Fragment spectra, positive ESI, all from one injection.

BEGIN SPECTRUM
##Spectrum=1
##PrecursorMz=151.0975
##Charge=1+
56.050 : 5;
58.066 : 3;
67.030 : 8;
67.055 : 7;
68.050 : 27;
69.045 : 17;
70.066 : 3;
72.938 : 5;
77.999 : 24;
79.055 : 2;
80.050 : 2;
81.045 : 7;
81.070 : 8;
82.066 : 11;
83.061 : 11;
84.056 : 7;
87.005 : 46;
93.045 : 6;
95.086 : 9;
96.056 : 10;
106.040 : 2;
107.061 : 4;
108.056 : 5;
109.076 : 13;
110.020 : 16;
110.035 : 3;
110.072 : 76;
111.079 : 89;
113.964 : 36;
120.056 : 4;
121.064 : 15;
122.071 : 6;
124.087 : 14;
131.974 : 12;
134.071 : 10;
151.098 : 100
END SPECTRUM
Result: Composition C7H11N4+; not identified further. Confidence 0.94. It comes off at 933 s.
Assigned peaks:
- m/z 56.050 C3H6N+ (C4H5N3 lost)
- m/z 67.030 C3H3N2+ (C4H8N2 lost)
- m/z 67.055 C5H7+ (C2H4N4 lost)
- m/z 68.050 C4H6N+ (C3H5N3 lost)
- m/z 69.045 C3H5N2+ (C4H6N2 lost)
- m/z 81.045 C4H5N2+ (C3H6N2 lost)
- m/z 82.066 C5H8N+ (C2H3N3 lost)
- m/z 83.061 C4H7N2+ (C3H4N2 lost)
- m/z 84.056 C3H6N3+ (C4H5N lost)
- m/z 93.045 C5H5N2+ (C2H6N2 lost)
- m/z 96.056 C4H6N3+ (C3H5N lost)
- m/z 107.061 C6H7N2+ (CH4N2 lost)
- m/z 108.056 C5H6N3+ (C2H5N lost)
- m/z 109.076 C6H9N2+ (CH2N2 lost)
- m/z 110.072 C5H8N3+ (C2H3N lost)
- m/z 120.056 C6H6N3+ (CH5N lost)
- m/z 121.064 C6H7N3+•
- m/z 122.071 C6H8N3+ (CH3N lost)
- m/z 124.087 C6H10N3+ (HCN lost)
- m/z 134.071 C7H8N3+ (NH3 lost)
- m/z 151.098 precursor

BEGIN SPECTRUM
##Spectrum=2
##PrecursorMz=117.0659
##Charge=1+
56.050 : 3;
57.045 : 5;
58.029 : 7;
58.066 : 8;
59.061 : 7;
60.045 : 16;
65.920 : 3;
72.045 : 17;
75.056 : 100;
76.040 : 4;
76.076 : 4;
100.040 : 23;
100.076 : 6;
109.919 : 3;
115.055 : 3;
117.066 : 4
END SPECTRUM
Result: Likely formula C4H8N2O2 ([M+H]+, ion C4H9N2O2+). Class: Carboxylic acids and derivatives. Confidence 0.88. It comes off at 934 s.
Candidates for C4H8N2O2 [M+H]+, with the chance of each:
- N-acetyl-2-aminoacetamide, CC(=O)NC(=O)CN (11%)
- N-Acetylglycinamide, CC(=O)NCC(N)=O (9%)
- something else (80%)
Assigned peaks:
- m/z 57.045 C2H5N2+ (C2H4O2 lost)
- m/z 58.029 C2H4NO+ (C2H5NO lost)
- m/z 58.066 C3H8N+ (CHNO2 lost)
- m/z 59.061 C2H7N2+ (C2H2O2 lost)
- m/z 60.045 C2H6NO+ (C2H3NO lost)
- m/z 72.045 C3H6NO+ (CH3NO lost)
- m/z 75.056 C2H7N2O+ (C2H2O lost)
- m/z 76.040 C2H6NO2+ (C2H3N lost)
- m/z 100.040 C4H6NO2+ (NH3 lost)
- m/z 117.066 precursor

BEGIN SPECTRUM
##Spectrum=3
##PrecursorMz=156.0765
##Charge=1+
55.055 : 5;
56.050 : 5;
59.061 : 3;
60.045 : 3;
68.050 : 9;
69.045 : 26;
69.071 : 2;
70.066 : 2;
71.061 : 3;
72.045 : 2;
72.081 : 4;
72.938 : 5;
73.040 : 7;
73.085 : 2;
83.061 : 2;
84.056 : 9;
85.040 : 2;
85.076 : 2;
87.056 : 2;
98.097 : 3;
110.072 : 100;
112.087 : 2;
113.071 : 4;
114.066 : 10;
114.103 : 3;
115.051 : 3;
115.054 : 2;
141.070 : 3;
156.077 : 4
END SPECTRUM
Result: Likely formula C6H9N3O2 ([M+H]+, ion C6H10N3O2+). Confidence 0.89. It comes off at 935 s.
Assigned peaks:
- m/z 55.055 C4H7+ (C2H3N3O2 lost)
- m/z 56.050 C3H6N+ (C3H4N2O2 lost)
- m/z 68.050 C4H6N+ (C2H4N2O2 lost)
- m/z 69.045 C3H5N2+ (C3H5NO2 lost)
- m/z 72.081 C4H10N+ (C2N2O2 lost)
- m/z 73.040 C2H5N2O+ (C4H5NO lost)
- m/z 84.056 C3H6N3+ (C3H4O2 lost)
- m/z 110.072 C5H8N3+ (CH2O2 lost)
- m/z 113.071 C5H9N2O+ (HNCO lost)
- m/z 114.066 C4H8N3O+ (C2H2O lost)
- m/z 156.077 precursor

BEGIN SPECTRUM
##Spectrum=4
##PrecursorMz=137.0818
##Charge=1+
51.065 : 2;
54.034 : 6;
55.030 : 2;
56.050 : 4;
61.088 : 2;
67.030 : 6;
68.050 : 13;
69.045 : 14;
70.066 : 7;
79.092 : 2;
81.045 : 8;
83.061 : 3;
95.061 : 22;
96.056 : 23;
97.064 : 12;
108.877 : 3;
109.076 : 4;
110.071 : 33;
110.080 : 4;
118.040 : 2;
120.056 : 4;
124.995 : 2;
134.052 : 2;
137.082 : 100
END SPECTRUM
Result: Composition C6H9N4+; not identified further. Confidence 1.00. It comes off at 936 s.
Assigned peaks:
- m/z 54.034 C3H4N+ (C3H5N3 lost)
- m/z 55.030 C2H3N2+ (C4H6N2 lost)
- m/z 56.050 C3H6N+ (C3H3N3 lost)
- m/z 67.030 C3H3N2+ (C3H6N2 lost)
- m/z 68.050 C4H6N+ (C2H3N3 lost)
- m/z 69.045 C3H5N2+ (C3H4N2 lost)
- m/z 70.066 C4H8N+ (C2HN3 lost)
- m/z 81.045 C4H5N2+ (C2H4N2 lost)
- m/z 83.061 C4H7N2+ (C2H2N2 lost)
- m/z 95.061 C5H7N2+ (CH2N2 lost)
- m/z 96.056 C4H6N3+ (C2H3N lost)
- m/z 110.071 C5H8N3+ (HCN lost)
- m/z 120.056 C6H6N3+ (NH3 lost)
- m/z 137.082 precursor

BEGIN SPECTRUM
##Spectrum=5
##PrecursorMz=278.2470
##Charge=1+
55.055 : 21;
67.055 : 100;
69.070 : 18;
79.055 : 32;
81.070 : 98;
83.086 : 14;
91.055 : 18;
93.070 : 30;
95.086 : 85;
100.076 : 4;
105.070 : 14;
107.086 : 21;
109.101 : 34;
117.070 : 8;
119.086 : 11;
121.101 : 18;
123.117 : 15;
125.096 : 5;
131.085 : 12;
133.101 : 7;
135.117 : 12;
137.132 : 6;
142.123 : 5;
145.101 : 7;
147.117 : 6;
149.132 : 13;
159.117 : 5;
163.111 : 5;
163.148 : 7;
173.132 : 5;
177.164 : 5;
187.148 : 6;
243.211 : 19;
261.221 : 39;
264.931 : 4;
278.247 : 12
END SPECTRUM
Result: Composition C18H32NO+; not identified further. Confidence 0.98. It comes off at 936 s.
Assigned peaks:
- m/z 55.055 C4H7+
- m/z 67.055 C5H7+
- m/z 69.070 C5H9+
- m/z 79.055 C6H7+ (C12H25NO lost)
- m/z 81.070 C6H9+ (C12H23NO lost)
- m/z 83.086 C6H11+ (C12H21NO lost)
- m/z 91.055 C7H7+ (C11H25NO lost)
- m/z 93.070 C7H9+ (C11H23NO lost)
- m/z 95.086 C7H11+ (C11H21NO lost)
- m/z 100.076 C5H10NO+ (C13H22 lost)
- m/z 105.070 C8H9+ (C10H23NO lost)
- m/z 107.086 C8H11+ (C10H21NO lost)
- m/z 109.101 C8H13+ (C10H19NO lost)
- m/z 117.070 C9H9+ (C9H23NO lost)
- m/z 119.086 C9H11+ (C9H21NO lost)
- m/z 121.101 C9H13+ (C9H19NO lost)
- m/z 123.117 C9H15+ (C9H17NO lost)
- m/z 125.096 C8H13O+ (C10H19N lost)
- m/z 131.085 C10H11+ (C8H21NO lost)
- m/z 133.101 C10H13+ (C8H19NO lost)
- m/z 135.117 C10H15+ (C8H17NO lost)
- m/z 137.132 C10H17+ (C8H15NO lost)
- m/z 142.123 C8H16NO+ (C10H16 lost)
- m/z 145.101 C11H13+ (C7H19NO lost)
- m/z 147.117 C11H15+ (C7H17NO lost)
- m/z 149.132 C11H17+ (C7H15NO lost)
- m/z 163.148 C12H19+ (C6H13NO lost)
- m/z 177.164 C13H21+ (C5H11NO lost)
- m/z 243.211 C18H27+ (H2O + NH3 lost)
- m/z 278.247 precursor

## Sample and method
Source: Arabidopsis thaliana
MS platform: Q Exactive
Setting: ambient light
Material: leaves
Method: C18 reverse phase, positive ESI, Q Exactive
Treatment: wounding
Extract: methanol-water (1:1)
Time: 0 h after wounding
Genotype: wild type (Col)
Study: Athaliana WT mutant 0-6h positive mode
Repository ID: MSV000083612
